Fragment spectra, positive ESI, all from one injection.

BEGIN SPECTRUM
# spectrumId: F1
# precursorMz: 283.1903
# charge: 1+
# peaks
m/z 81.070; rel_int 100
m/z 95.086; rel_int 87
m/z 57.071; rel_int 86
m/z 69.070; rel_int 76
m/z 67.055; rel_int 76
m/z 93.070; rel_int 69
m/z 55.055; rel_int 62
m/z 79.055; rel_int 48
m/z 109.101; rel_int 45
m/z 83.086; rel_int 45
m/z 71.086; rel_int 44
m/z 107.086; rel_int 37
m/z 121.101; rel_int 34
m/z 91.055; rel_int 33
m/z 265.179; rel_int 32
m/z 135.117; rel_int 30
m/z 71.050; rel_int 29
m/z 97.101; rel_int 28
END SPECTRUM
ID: Best formula C16H26O4 as [M+H]+; not identified further. Elutes at 161 s.
Annotated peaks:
  55.055 C4H7+
  57.071 C4H9+
  67.055 C5H7+
  69.070 C5H9+
  71.050 C4H7O+
  71.086 C5H11+
  79.055 C6H7+
  81.070 C6H9+
  83.086 C6H11+
  91.055 C7H7+
  93.070 C7H9+
  95.086 C7H11+
  97.101 C7H13+
  107.086 C8H11+
  109.101 C8H13+
  121.101 C9H13+
  135.117 C10H15+

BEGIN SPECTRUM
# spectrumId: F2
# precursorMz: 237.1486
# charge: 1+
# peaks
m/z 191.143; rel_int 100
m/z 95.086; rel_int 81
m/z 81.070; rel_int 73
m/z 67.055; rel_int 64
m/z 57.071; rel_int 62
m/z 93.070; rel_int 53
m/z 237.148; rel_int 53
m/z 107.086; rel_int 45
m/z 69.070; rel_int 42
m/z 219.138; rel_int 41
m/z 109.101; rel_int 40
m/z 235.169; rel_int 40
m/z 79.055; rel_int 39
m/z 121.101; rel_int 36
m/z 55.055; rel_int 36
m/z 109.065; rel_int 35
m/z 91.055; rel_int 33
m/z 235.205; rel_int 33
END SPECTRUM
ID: Ion formula C14H21O3+; adduct and structure open. Estimated probability 0.99. Elutes at 161 s.
Annotated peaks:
  55.055 C4H7+
  57.071 C4H9+
  67.055 C5H7+
  69.070 C5H9+
  79.055 C6H7+
  81.070 C6H9+
  91.055 C7H7+
  93.070 C7H9+
  95.086 C7H11+
  107.086 C8H11+
  109.065 C7H9O+
  109.101 C8H13+
  121.101 C9H13+
  191.143 C13H19O+ (CH2O2 lost)
  219.138 C14H19O2+ (H2O lost)
  237.148 C14H21O3+ precursor

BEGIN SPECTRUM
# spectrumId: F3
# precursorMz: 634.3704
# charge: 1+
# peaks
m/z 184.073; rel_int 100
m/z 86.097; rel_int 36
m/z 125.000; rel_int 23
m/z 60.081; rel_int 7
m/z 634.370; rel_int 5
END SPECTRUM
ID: Ion formula C31H57NO10P+; adduct and structure open. Class: Glycerophospholipids. Estimated probability 0.98. Elutes at 175 s.
Annotated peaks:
  60.081 C3H10N+
  86.097 C5H12N+
  125.000 C2H6O4P+
  184.073 C5H15NO4P+
  634.370 C31H57NO10P+ precursor

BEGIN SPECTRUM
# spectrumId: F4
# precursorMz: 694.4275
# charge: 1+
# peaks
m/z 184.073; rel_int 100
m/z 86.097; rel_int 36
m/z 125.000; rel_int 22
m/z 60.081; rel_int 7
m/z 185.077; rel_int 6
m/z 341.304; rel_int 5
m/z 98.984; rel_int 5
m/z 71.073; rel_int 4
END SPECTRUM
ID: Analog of PC 28:3;O3; mass difference -26.0157, -C2H2. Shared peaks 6, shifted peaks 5. That gives C34H64NO11P ([M+H]+). The scaffold is a hypothesis. Elutes at 178 s.
Annotated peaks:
  60.081 C3H10N+
  86.097 C5H12N+
  98.984 H4O4P+
  125.000 C2H6O4P+
  184.073 C5H15NO4P+

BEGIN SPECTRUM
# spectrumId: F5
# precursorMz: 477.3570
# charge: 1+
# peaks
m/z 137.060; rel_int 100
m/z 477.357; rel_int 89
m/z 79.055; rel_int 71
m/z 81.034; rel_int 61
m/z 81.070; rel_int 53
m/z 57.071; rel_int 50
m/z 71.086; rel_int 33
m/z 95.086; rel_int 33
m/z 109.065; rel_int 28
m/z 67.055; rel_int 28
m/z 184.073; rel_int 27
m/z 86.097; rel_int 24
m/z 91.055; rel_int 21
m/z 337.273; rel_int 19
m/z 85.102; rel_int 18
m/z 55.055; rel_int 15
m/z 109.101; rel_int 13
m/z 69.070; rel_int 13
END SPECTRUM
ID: Level 4: C29H49O5+. Elutes at 179 s.
Annotated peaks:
  55.055 C4H7+
  57.071 C4H9+
  67.055 C5H7+
  69.070 C5H9+
  71.086 C5H11+
  79.055 C6H7+
  81.034 C5H5O+
  81.070 C6H9+
  85.102 C6H13+
  91.055 C7H7+
  95.086 C7H11+
  109.065 C7H9O+
  109.101 C8H13+
  137.060 C8H9O2+
  184.073 C9H12O4+•
  337.273 C21H37O3+
  477.357 C29H49O5+ precursor

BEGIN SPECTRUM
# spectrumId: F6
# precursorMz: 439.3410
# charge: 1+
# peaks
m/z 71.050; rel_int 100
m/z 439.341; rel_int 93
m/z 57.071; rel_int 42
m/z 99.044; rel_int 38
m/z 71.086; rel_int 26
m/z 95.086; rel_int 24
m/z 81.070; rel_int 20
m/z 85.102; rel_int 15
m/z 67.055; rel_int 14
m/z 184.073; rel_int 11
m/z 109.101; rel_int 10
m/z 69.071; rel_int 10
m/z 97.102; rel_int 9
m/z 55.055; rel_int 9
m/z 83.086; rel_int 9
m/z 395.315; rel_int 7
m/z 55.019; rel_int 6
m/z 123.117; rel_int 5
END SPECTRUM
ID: Ion formula C26H47O5+; adduct and structure open. Estimated probability 0.97. Elutes at 181 s.
Annotated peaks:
  55.019 C3H3O+
  55.055 C4H7+
  57.071 C4H9+
  67.055 C5H7+
  69.071 C5H9+
  71.050 C4H7O+
  71.086 C5H11+
  81.070 C6H9+
  83.086 C6H11+
  85.102 C6H13+
  95.086 C7H11+
  97.102 C7H13+
  99.044 C5H7O2+
  109.101 C8H13+
  123.117 C9H15+
  184.073 C9H12O4+•
  395.315 C24H43O4+ (C2H4O lost)
  439.341 C26H47O5+ precursor

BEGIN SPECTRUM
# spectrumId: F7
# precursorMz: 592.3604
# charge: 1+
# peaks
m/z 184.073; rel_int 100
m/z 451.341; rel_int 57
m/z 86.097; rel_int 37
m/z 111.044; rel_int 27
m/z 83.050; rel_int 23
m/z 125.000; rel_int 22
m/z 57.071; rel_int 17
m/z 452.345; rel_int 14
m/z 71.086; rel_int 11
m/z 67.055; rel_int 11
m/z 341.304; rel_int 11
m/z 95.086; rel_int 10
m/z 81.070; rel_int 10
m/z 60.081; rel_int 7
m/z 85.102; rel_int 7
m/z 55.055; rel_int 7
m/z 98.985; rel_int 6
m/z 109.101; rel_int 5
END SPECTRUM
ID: Ion formula C29H55NO9P+; adduct and structure open. Class: Glycerophospholipids. Estimated probability 0.94. Elutes at 182 s.
Annotated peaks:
  55.055 C4H7+
  57.071 C4H9+
  60.081 C3H10N+
  67.055 C5H7+
  71.086 C5H11+
  81.070 C6H9+
  83.050 C5H7O+
  85.102 C6H13+
  86.097 C5H12N+
  95.086 C7H11+
  98.985 H4O4P+
  109.101 C8H13+
  111.044 C6H7O2+
  125.000 C2H6O4P+
  184.073 C5H15NO4P+
  341.304 C21H41O3+
  451.341 C27H47O5+

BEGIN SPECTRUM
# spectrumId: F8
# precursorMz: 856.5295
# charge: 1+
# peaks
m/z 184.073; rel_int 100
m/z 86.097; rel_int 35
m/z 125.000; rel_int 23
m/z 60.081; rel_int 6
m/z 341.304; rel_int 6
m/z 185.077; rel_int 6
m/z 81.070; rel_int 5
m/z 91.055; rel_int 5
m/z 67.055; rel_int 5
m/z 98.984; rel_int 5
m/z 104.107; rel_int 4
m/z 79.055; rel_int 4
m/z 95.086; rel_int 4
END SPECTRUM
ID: Ion formula C43H80NNaO12P+; adduct and structure open. This ion alone may not settle the call. Estimated probability 0.91. Elutes at 190 s.
Annotated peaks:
  60.081 C3H10N+
  67.055 C5H7+
  79.055 C6H7+
  81.070 C6H9+
  86.097 C5H12N+
  91.055 C7H7+
  95.086 C7H11+
  104.107 C5H14NO+
  341.304 C21H41O3+

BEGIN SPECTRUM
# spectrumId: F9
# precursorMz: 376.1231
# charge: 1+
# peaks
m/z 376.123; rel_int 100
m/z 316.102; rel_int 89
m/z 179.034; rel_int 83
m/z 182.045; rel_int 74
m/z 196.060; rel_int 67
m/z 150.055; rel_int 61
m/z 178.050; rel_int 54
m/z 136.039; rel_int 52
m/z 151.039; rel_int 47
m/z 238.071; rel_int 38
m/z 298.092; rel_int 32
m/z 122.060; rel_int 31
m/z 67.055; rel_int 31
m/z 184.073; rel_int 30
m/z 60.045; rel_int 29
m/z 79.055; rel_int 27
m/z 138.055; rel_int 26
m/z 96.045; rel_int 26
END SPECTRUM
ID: The ion is best explained as C15H22NO10+. Elutes at 191 s.
Annotated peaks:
  60.045 C2H6NO+
  67.055 C5H7+
  79.055 C6H7+
  96.045 C5H6NO+
  122.060 C7H8NO+
  136.039 C7H6NO2+
  138.055 C7H8NO2+
  150.055 C8H8NO2+
  151.039 C8H7O3+
  178.050 C9H8NO3+
  179.034 C9H7O4+
  182.045 C8H8NO4+
  184.073 C9H12O4+•
  196.060 C9H10NO4+
  238.071 C11H12NO5+
  298.092 C13H16NO7+ (C2H6O3 lost)
  316.102 C13H18NO8+ (C2H4O2 lost)
  376.123 C15H22NO10+ precursor

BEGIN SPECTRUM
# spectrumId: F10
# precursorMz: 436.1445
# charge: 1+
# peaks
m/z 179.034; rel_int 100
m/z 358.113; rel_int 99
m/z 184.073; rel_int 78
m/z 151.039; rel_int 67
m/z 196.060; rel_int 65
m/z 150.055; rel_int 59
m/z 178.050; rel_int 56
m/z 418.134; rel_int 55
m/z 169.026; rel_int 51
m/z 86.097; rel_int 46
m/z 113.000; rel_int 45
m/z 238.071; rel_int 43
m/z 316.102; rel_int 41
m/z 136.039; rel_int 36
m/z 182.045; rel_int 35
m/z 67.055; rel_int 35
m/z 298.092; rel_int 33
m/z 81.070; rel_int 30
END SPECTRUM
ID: Precursor ion composition C17H26NO12+; no structure assigned. Elutes at 194 s.
Annotated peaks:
  67.055 C5H7+
  81.070 C6H9+
  86.097 C5H12N+
  136.039 C7H6NO2+
  150.055 C8H8NO2+
  151.039 C8H7O3+
  178.050 C9H8NO3+
  179.034 C9H7O4+
  182.045 C8H8NO4+
  184.073 C9H12O4+•
  196.060 C9H10NO4+
  238.071 C11H12NO5+
  298.092 C13H16NO7+
  316.102 C13H18NO8+
  358.113 C15H20NO9+ (C2H6O3 lost)
  418.134 C17H24NO11+ (H2O lost)

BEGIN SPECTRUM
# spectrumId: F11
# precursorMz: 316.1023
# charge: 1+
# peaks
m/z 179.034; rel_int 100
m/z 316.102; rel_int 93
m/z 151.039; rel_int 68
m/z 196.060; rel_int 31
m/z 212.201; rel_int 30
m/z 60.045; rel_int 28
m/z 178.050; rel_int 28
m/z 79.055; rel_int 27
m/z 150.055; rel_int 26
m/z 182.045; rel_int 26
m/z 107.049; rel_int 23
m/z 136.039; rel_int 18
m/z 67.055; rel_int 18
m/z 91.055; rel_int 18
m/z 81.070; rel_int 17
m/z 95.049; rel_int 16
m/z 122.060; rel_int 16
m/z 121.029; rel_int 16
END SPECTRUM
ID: Ion formula C13H18NO8+; adduct and structure open. May be an in-source fragment. Estimated probability 1.00. Elutes at 195 s.
Annotated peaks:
  60.045 C2H6NO+
  67.055 C5H7+
  79.055 C6H7+
  81.070 C6H9+
  91.055 C7H7+
  95.049 C6H7O+
  107.049 C7H7O+
  121.029 C7H5O2+
  122.060 C7H8NO+
  136.039 C7H6NO2+
  150.055 C8H8NO2+
  151.039 C8H7O3+
  178.050 C9H8NO3+
  179.034 C9H7O4+
  182.045 C8H8NO4+
  196.060 C9H10NO4+
  316.102 C13H18NO8+ precursor

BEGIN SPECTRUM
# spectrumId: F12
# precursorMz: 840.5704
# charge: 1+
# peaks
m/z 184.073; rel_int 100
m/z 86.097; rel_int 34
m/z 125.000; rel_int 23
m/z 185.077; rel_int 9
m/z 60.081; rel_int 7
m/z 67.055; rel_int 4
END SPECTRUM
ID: Ion formula C44H84NNaO10P+; adduct and structure open. Class: Glycerophospholipids. This ion alone may not settle the call. Estimated probability 0.92. Elutes at 214 s.
Annotated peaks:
  60.081 C3H10N+
  67.055 C5H7+
  86.097 C5H12N+

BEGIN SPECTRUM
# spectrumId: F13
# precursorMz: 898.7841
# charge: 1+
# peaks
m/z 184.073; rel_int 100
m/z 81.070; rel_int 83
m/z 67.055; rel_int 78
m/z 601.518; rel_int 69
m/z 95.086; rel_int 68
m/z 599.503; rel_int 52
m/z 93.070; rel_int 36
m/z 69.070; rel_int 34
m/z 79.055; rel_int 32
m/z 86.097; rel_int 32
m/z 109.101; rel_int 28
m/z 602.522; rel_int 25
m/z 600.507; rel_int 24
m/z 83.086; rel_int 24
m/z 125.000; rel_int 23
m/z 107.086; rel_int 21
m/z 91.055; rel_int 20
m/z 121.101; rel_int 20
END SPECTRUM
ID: Precursor ion composition C57H104NO6+; no structure assigned. Elutes at 227 s.
Annotated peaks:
  67.055 C5H7+
  69.070 C5H9+
  79.055 C6H7+
  81.070 C6H9+
  83.086 C6H11+
  86.097 C5H12N+
  91.055 C7H7+
  93.070 C7H9+
  95.086 C7H11+
  107.086 C8H11+
  109.101 C8H13+
  121.101 C9H13+
  184.073 C9H12O4+•
  599.503 C39H67O4+
  601.518 C39H69O4+

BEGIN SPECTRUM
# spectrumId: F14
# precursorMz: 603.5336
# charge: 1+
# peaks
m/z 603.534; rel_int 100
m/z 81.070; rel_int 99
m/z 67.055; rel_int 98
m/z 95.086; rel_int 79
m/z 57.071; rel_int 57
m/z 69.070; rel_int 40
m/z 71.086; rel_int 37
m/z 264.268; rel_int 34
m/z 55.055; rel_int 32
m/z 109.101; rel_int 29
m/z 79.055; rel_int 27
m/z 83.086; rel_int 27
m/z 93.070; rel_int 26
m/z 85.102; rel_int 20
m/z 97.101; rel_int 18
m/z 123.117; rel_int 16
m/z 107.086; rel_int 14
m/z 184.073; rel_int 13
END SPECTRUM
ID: Ion formula C39H71O4+; adduct and structure open. Class: Glycerolipids. Estimated probability 0.93. Elutes at 230 s.
Annotated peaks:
  55.055 C4H7+
  57.071 C4H9+
  67.055 C5H7+
  69.070 C5H9+
  71.086 C5H11+
  79.055 C6H7+
  81.070 C6H9+
  83.086 C6H11+
  85.102 C6H13+
  93.070 C7H9+
  95.086 C7H11+
  97.101 C7H13+
  107.086 C8H11+
  109.101 C8H13+
  123.117 C9H15+
  184.073 C9H12O4+•
  603.534 C39H71O4+ precursor

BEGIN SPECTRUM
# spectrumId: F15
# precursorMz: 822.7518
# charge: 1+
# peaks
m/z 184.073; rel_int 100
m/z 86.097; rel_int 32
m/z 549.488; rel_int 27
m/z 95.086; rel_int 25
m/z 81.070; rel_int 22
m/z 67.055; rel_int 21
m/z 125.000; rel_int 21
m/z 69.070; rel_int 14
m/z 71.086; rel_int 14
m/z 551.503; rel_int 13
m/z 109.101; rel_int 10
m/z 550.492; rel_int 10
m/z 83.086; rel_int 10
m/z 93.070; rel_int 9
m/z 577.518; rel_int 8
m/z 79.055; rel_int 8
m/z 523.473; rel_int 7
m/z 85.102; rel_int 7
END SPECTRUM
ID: Precursor ion composition C51H100NO6+; no structure assigned. Elutes at 254 s.
Annotated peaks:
  67.055 C5H7+
  69.070 C5H9+
  71.086 C5H11+
  79.055 C6H7+
  81.070 C6H9+
  83.086 C6H11+
  85.102 C6H13+
  86.097 C5H12N+
  93.070 C7H9+
  95.086 C7H11+
  109.101 C8H13+
  184.073 C9H12O4+•
  523.473 C33H63O4+
  549.488 C35H65O4+
  551.503 C35H67O4+
  577.518 C37H69O4+

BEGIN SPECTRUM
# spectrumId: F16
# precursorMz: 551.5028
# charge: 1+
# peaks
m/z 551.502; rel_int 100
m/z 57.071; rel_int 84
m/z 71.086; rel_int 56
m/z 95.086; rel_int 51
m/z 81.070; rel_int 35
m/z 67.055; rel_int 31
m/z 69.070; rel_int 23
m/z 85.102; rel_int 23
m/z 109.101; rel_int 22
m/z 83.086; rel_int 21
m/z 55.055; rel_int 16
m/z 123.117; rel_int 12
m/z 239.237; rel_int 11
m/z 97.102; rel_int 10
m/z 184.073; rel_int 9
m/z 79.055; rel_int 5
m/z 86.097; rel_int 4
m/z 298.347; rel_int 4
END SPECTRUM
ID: Ion formula C35H67O4+; adduct and structure open. Class: Glycerolipids. Estimated probability 1.00. Elutes at 267 s.
Annotated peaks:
  55.055 C4H7+
  57.071 C4H9+
  67.055 C5H7+
  69.070 C5H9+
  71.086 C5H11+
  79.055 C6H7+
  81.070 C6H9+
  83.086 C6H11+
  85.102 C6H13+
  95.086 C7H11+
  97.102 C7H13+
  109.101 C8H13+
  123.117 C9H15+
  239.237 C16H31O+
  551.502 C35H67O4+ precursor

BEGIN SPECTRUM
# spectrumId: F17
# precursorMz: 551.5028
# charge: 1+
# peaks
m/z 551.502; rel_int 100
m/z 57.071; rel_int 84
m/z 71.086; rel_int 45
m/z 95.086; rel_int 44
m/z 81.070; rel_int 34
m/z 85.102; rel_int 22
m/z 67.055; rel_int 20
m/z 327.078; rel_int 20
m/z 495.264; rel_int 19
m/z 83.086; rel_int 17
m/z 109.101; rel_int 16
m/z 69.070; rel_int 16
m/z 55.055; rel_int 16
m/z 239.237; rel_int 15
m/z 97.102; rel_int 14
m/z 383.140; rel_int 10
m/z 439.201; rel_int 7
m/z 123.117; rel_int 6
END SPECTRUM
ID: Ion formula C35H67O4+; adduct and structure open. Class: Glycerolipids. Estimated probability 1.00. Elutes at 289 s.
Annotated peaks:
  55.055 C4H7+
  57.071 C4H9+
  67.055 C5H7+
  69.070 C5H9+
  71.086 C5H11+
  81.070 C6H9+
  83.086 C6H11+
  85.102 C6H13+
  95.086 C7H11+
  97.102 C7H13+
  109.101 C8H13+
  123.117 C9H15+
  239.237 C16H31O+
  551.502 C35H67O4+ precursor

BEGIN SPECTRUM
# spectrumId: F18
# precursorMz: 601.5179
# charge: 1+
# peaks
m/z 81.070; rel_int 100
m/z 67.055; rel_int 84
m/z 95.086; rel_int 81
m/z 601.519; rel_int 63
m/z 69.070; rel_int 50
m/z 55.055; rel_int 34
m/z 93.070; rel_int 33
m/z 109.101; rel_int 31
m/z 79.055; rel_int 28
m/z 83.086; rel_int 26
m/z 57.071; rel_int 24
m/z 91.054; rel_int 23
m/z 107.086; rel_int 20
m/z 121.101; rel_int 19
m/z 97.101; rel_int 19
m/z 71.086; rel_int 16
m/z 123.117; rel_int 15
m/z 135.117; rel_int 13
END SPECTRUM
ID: Ion formula C39H69O4+; adduct and structure open. Class: Glycerolipids. Estimated probability 0.99. Elutes at 289 s.
Annotated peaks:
  55.055 C4H7+
  57.071 C4H9+
  67.055 C5H7+
  69.070 C5H9+
  71.086 C5H11+
  79.055 C6H7+
  81.070 C6H9+
  83.086 C6H11+
  91.054 C7H7+
  93.070 C7H9+
  95.086 C7H11+
  97.101 C7H13+
  107.086 C8H11+
  109.101 C8H13+
  121.101 C9H13+
  123.117 C9H15+
  135.117 C10H15+
  601.519 C39H69O4+ precursor

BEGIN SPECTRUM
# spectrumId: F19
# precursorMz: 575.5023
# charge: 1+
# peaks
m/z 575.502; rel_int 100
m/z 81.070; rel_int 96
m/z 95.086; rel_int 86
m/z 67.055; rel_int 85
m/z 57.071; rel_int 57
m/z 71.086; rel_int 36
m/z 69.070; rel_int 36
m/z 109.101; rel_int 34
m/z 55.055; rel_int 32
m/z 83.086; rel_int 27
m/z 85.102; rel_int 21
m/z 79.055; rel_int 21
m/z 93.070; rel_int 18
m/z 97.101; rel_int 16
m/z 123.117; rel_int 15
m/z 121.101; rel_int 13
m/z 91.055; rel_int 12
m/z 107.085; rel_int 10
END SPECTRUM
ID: Ion formula C37H67O4+; adduct and structure open. Class: Glycerolipids. Estimated probability 1.00. Elutes at 292 s.
Annotated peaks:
  55.055 C4H7+
  57.071 C4H9+
  67.055 C5H7+
  69.070 C5H9+
  71.086 C5H11+
  79.055 C6H7+
  81.070 C6H9+
  83.086 C6H11+
  85.102 C6H13+
  91.055 C7H7+
  93.070 C7H9+
  95.086 C7H11+
  97.101 C7H13+
  107.085 C8H11+
  109.101 C8H13+
  121.101 C9H13+
  123.117 C9H15+
  575.502 C37H67O4+ precursor

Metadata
Mass spectrometer: Q Exactive
Method: C8 column, positive mode, Q Exactive
Run type: blank
Study: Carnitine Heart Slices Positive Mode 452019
